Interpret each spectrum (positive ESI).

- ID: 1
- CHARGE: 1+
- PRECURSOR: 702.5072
80.9495: 2
81.0695: 3
82.9469: 2
124.9967: 2
173.9821: 2
184.0722: 100 = C5H15NO4P+
185.0750: 4
186.0751: 4
197.0850: 2
224.9480: 2
230.9809: 1
235.0551: 1
272.7618: 1
289.0008: 2
313.2777: 4
372.0274: 2
392.2965: 4
402.9634: 1
408.1492: 2
467.2940: 2
483.6758: 1
494.3167: 3
548.5341: 2
561.5269: 2
562.8882: 1
563.5458: 1
563.6284: 1
571.1204: 1
603.5268: 1
622.5897: 2
661.3997: 2
697.9214: 1
699.4824: 3
702.5035: 34 = C38H73NO8P+ precursor
-> phosphatidylcholine; PC 30:2; C38H72NO8P; [M+H]+. Elutes at 569 s.

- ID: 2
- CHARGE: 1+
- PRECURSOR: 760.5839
97.1003: 1
124.9985: 6 = C2H6O4P+
184.0731: 100 = C5H15NO4P+
185.0771: 9
478.3298: 1
577.5200: 13
578.5314: 3
579.5349: 3
619.4833: 1
757.5434: 2
758.5623: 4
760.5869: 51 = C42H83NO8P+ precursor
-> phosphatidylcholine; PC 34:1; C42H82NO8P; [M+H]+. Only the total of carbons and double bonds is known. Elutes at 567 s.

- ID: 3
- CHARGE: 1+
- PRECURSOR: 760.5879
81.0673: 1
119.0869: 2
125.0000: 5 = C2H6O4P+
184.0722: 100 = C5H15NO4P+
185.0743: 8
239.2355: 1
556.3115: 1
569.0045: 1
574.4694: 1
577.4012: 1
577.5198: 9
578.5177: 8
579.5244: 1
756.5536: 4
757.5479: 2
758.5648: 3
760.5823: 64 = C42H83NO8P+ precursor
-> Fragments are those of a phosphatidylcholine. Mass fits PC 34:1, C42H82NO8P, as [M+H]+. Only the total of carbons and double bonds is known. Elutes at 572 s.

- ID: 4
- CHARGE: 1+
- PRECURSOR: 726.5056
86.0941: 2
87.0409: 2
119.0855: 2
125.0018: 7
129.0657: 2
140.0658: 1
165.0127: 1
184.0422: 1
184.0726: 100 = C5H15NO4P+
184.1291: 2
185.0739: 6
319.2047: 1
328.1482: 1
339.2861: 1
341.3075: 1
350.1420: 2
361.2701: 1
388.8898: 1
390.2146: 1
392.2869: 1
468.1207: 1
472.2752: 1
491.0914: 1
516.6564: 1
549.7318: 2
586.4432: 1
589.5616: 1
645.1617: 1
658.9402: 1
723.3039: 2
724.5071: 2
726.5045: 37 = C40H73NO8P+ precursor
-> PC 32:4, C40H72NO8P, [M+H]+; phosphatidylcholine by its class-specific fragments. Only the total of carbons and double bonds is known. Elutes at 556 s.

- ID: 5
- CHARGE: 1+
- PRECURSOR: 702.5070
124.9995: 3
172.0719: 1
181.0905: 2
184.0729: 100 = C5H15NO4P+
185.0743: 3
186.0810: 4
186.1288: 1
201.0101: 1
254.2354: 2
278.9180: 1
282.8170: 1
307.2999: 1
313.2649: 3
337.7545: 2
392.2473: 1
399.2156: 2
425.1364: 1
460.0687: 1
474.8051: 2
531.8381: 1
551.8172: 2
563.5397: 1
564.5419: 1
573.4679: 1
651.9723: 2
682.0916: 2
699.4471: 1
699.4832: 1
700.4830: 1
702.5088: 40 = C38H73NO8P+ precursor
-> phosphatidylcholine; PC 30:2; C38H72NO8P; [M+H]+. Elutes at 569 s.

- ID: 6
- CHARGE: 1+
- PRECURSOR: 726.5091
101.0697: 1
118.0837: 1
124.9964: 6
184.0724: 100 = C5H15NO4P+
185.0538: 1
185.0805: 1
186.0778: 1
229.0958: 1
260.9861: 2
274.2141: 1
308.2294: 1
318.8513: 1
339.2889: 2
361.2800: 1
380.8468: 1
396.0819: 1
409.7754: 2
491.7946: 1
494.3238: 1
495.1884: 2
498.0959: 1
578.0630: 1
589.5520: 1
605.6557: 1
613.5594: 2
625.3677: 1
677.4891: 1
687.4417: 1
698.9170: 1
723.2793: 2
724.9610: 1
726.5089: 38 = C40H73NO8P+ precursor
-> phosphatidylcholine; PC 32:4; C40H72NO8P; [M+H]+. Elutes at 557 s.

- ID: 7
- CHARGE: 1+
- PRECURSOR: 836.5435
88.0402: 3
91.0535: 2
119.0845: 3
145.0951: 2
157.0984: 2
159.1177: 3
181.0982: 2
184.0742: 25
197.1268: 2
203.1753: 3
207.9954: 7
211.1504: 2
215.1790: 5 = C16H23+
247.1439: 3
341.3109: 4
354.3035: 2
385.2888: 2
387.2875: 3
389.2997: 3
398.2619: 7
472.5123: 2
478.1282: 2
489.2974: 3
651.5353: 100
652.2822: 2
652.5364: 43
653.5508: 25 = C43H73O4+
654.5576: 8
655.5805: 10
656.5828: 4
776.5054: 2
793.4543: 2
807.9938: 4
834.5164: 7
834.5992: 6
836.5443: 36 = C46H79NO10P+ precursor
-> Fragments are those of a phosphatidylserine. Mass fits PS 40:6, C46H78NO10P, as [M+H]+. Elutes at 576 s.

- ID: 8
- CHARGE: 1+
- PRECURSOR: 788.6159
104.1045: 2
124.9741: 2
124.9972: 5
135.1169: 2
143.0049: 2
143.9794: 2
166.1591: 2
184.0736: 100 = C5H15NO4P+
185.0748: 8
186.0753: 2
265.2542: 4
274.0837: 2
337.2775: 2
339.3028: 2
341.2361: 2
341.3080: 4
342.3157: 2
353.2833: 2
449.1748: 2
458.8364: 2
550.6882: 2
559.1317: 2
600.5018: 2
603.5329: 7 = C39H71O4+
604.5110: 3
605.5527: 18 = C42H71NO+•
606.5473: 9
620.5906: 2
645.4672: 2
757.5493: 2
784.5900: 2
785.5134: 4
785.5735: 3
785.9899: 2
786.5921: 21
788.6144: 37 = C44H87NO8P+ precursor
-> [M+H]+ of PC 36:1, C44H86NO8P (rule-based lipid annotation). Sum composition; the individual chains are not resolved. Elutes at 579 s.

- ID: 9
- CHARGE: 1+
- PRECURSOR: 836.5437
109.1000: 3
111.1117: 3
119.0846: 4 = C9H11+
131.0846: 3
133.1007: 6 = C10H13+
144.0926: 3
145.0986: 4
155.0804: 3
163.1444: 3
184.0732: 28
199.1407: 4
207.9987: 9
267.2708: 4
274.1098: 5
316.2671: 3
341.3099: 6
342.3163: 3
354.2954: 4
385.2715: 7
398.2672: 6 = C25H36NO3+
577.5168: 3
630.5686: 3
649.2939: 4
649.5195: 3
651.5355: 100
652.4404: 3
652.5372: 49
653.5548: 29
654.5363: 9
655.5579: 17
656.5678: 6
756.9622: 3
808.0128: 4
816.5197: 3
834.5271: 9
836.5411: 56 = C46H79NO10P+ precursor
-> Fragments are those of a phosphatidylserine. Mass fits PS 40:6, C46H78NO10P, as [M+H]+. Only the total of carbons and double bonds is known. Elutes at 561 s.

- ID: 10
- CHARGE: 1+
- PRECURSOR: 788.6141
86.0943: 3
125.0025: 3
125.0959: 2
125.1300: 2
149.1267: 1
162.9559: 2
183.2079: 2
184.0221: 1
184.0727: 100 = C5H15NO4P+
184.2283: 2
185.0764: 6
206.0216: 3
207.9959: 5
209.0790: 2
235.0898: 2
253.1897: 2
265.2525: 3
280.2984: 2
285.1333: 2
342.3011: 2
352.2829: 2
403.2757: 2
421.2655: 2
465.7870: 2
487.4578: 2
601.5223: 4
603.5462: 6
605.5483: 21 = C39H73O4+
606.5549: 11 = C35H77NO4P+
607.5409: 2
643.4499: 2
768.0468: 2
785.5519: 2
785.6531: 2
786.5947: 21
788.6184: 25 = C44H87NO8P+ precursor
-> Level 3: PC 36:1 | C44H86NO8P | [M+H]+. Only the total of carbons and double bonds is known. Elutes at 573 s.

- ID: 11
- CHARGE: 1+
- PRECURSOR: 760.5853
125.0003: 3
127.1249: 1
184.0722: 100 = C5H15NO4P+
185.0754: 5
186.0722: 1
336.8863: 2
520.1520: 1
577.5236: 8
578.5296: 4 = C40H68NO+
579.5383: 1
620.4885: 1
756.5666: 1
757.5534: 3
758.5839: 3
760.5842: 55 = C42H83NO8P+ precursor
-> PC 34:1, C42H82NO8P, [M+H]+; phosphatidylcholine by its class-specific fragments. Elutes at 571 s.

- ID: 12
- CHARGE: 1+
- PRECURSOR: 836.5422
91.0530: 3
115.0581: 4
123.1186: 4
131.0842: 5 = C10H11+
137.1379: 4
173.0221: 4
184.0677: 15
242.0403: 4
264.2724: 3
265.2510: 6 = C18H33O+
274.0889: 3
284.0021: 5
333.1227: 4
336.2864: 4
354.2948: 3
360.3303: 3
385.2589: 5 = C21H37O6+
386.2869: 3
388.2827: 3
395.1934: 3
398.2687: 5 = C25H36NO3+
463.2021: 4
525.3299: 3
537.1480: 4
646.0153: 4
651.5363: 100
652.5471: 43 = C39H74NO6+
653.5604: 24
654.5397: 5
655.5604: 23
656.5682: 9
749.5228: 4
808.0090: 6
834.4974: 4
834.5366: 7
836.5354: 38 = C46H79NO10P+ precursor
-> Level 3: PS 40:6 | C46H78NO10P | [M+H]+. Elutes at 561 s.

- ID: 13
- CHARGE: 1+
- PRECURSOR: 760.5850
86.0935: 2
111.0766: 1
124.9967: 5
169.0989: 1
176.1337: 1
184.0722: 100 = C5H15NO4P+
185.0771: 6
191.1012: 1
222.1381: 1
405.2165: 1
577.5189: 18 = C37H69O4+
578.5153: 4
579.5185: 1
579.5556: 2
580.5342: 1
603.2794: 1
611.8871: 1
698.5085: 2
705.3127: 1
710.5781: 1
744.5382: 2
757.5668: 2
758.4661: 1
758.5607: 2
760.5871: 60 = C42H83NO8P+ precursor
-> Lipid: PC 34:1 (C42H82NO8P, [M+H]+). Elutes at 574 s.

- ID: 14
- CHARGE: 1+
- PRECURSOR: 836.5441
75.0785: 4
85.1007: 3
107.0770: 3
110.1049: 3
117.0726: 3
124.0042: 3
145.1006: 2
159.1219: 6
173.0163: 3
173.0753: 3
184.0709: 5
186.0161: 3
186.1268: 3
207.9974: 3
240.9541: 3
267.2669: 6 = C18H35O+
285.0724: 3
341.3037: 9 = C21H41O3+
392.3222: 3
398.2668: 3
484.7433: 3
524.2863: 4
562.6282: 2
570.2988: 2
651.1239: 3
651.5356: 100
652.5397: 34
653.5493: 27 = C43H73O4+
654.5477: 8
655.5195: 3
655.5698: 12
656.5851: 3
834.3380: 4
834.5049: 12
834.6110: 5
836.5464: 47 = C46H79NO10P+ precursor
-> Fragments are those of a phosphatidylserine. Mass fits PS 40:6, C46H78NO10P, as [M+H]+. Elutes at 563 s.

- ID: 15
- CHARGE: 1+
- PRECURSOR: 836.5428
81.0696: 5 = C6H9+
112.0745: 3
121.0634: 3
121.0897: 3
122.1036: 3
125.1326: 2
133.0957: 3
147.1142: 3
184.0707: 21
185.1283: 2
199.1538: 3
207.9951: 4
213.1523: 2
255.0984: 3
284.8159: 3
308.2240: 3
341.3089: 9
354.2977: 2
385.2711: 6
490.2930: 3
526.3133: 4
570.2818: 3
651.5333: 100 = C43H71O4+
652.5380: 53
653.5360: 21
654.5577: 6
655.5582: 17
656.5614: 3
668.5205: 3
773.3132: 3
790.5120: 3
808.0381: 4
832.5453: 6
834.5226: 5
834.6040: 3
836.5425: 35 = C46H79NO10P+ precursor
-> Level 3: PS 40:6 | C46H78NO10P | [M+H]+. Sum composition; the individual chains are not resolved. Elutes at 582 s.

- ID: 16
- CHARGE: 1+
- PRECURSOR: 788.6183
85.0992: 1
86.0955: 1
87.0973: 2
97.1008: 2
141.0652: 1
146.9782: 2
184.0716: 100 = C9H12O4+•
185.0755: 5
255.1548: 2
260.0548: 1
284.2740: 2
290.0773: 1
294.8155: 1
341.2960: 1
350.0390: 2
360.2124: 1
373.2291: 2
399.0299: 2
420.0935: 2
451.0005: 1
520.4432: 1
565.0630: 1
599.5023: 2
603.4549: 2
603.5363: 2
605.5483: 13 = C39H73O4+
606.5499: 8
675.5432: 1
757.3304: 1
785.1778: 1
785.6729: 3
786.4623: 1
786.5228: 2
786.5897: 11
786.9385: 2
788.6157: 28 = C44H87NO8P+ precursor
-> Ion formula C44H87NO8P+; adduct and structure open. Likely class: Glycerophospholipids. Confidence 0.98. Elutes at 580 s.

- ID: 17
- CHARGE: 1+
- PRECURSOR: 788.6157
80.9447: 2
86.0974: 1
96.0859: 1
121.1005: 3
124.9973: 3
135.0699: 2
184.0734: 100 = C5H15NO4P+
185.0809: 3
208.0019: 1
208.9084: 1
230.9517: 1
265.2442: 1
267.2727: 1
284.8182: 2
294.9722: 1
313.2557: 1
341.3044: 3
352.2931: 2
357.2360: 2
372.7806: 1
388.8924: 1
534.2908: 1
583.3941: 2
602.2402: 2
604.5361: 2
605.2853: 2
605.5544: 13
606.5630: 7
688.6300: 1
767.6392: 1
785.1841: 1
785.5516: 1
785.7614: 2
786.5215: 2
786.5992: 10
788.6231: 17
-> phosphatidylcholine; PC 36:1; C44H86NO8P; [M+H]+. Only the total of carbons and double bonds is known. Elutes at 577 s.

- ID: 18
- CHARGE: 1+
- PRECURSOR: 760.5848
125.0004: 3
138.0741: 1
165.1687: 1
168.0535: 1
184.0724: 100 = C5H15NO4P+
185.0741: 8
194.1532: 1
267.2664: 1
285.1052: 1
313.2711: 1
341.3068: 1
577.5120: 8
578.5169: 3
579.5365: 2
757.5499: 2
758.5762: 1
760.5836: 55 = C42H83NO8P+ precursor
-> Level 3: PC 34:1 | C42H82NO8P | [M+H]+. Elutes at 573 s.

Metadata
Species: Mus musculus
Acquired on: Bruker impact HD (Q-TOF)
Study design: Metabolomics of maternal and fetal tissues and biofluids in a mouse maternal immune stimulation (MIA) model at embryonic day 17.5. Dams were injected with saline or poly(I:C), and many organs were sampled to study the fetomaternal metabolome and the microbiome's role.
Preparation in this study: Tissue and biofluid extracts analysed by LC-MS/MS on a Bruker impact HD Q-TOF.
Sample metadata: time: embryonic day 17.5
Data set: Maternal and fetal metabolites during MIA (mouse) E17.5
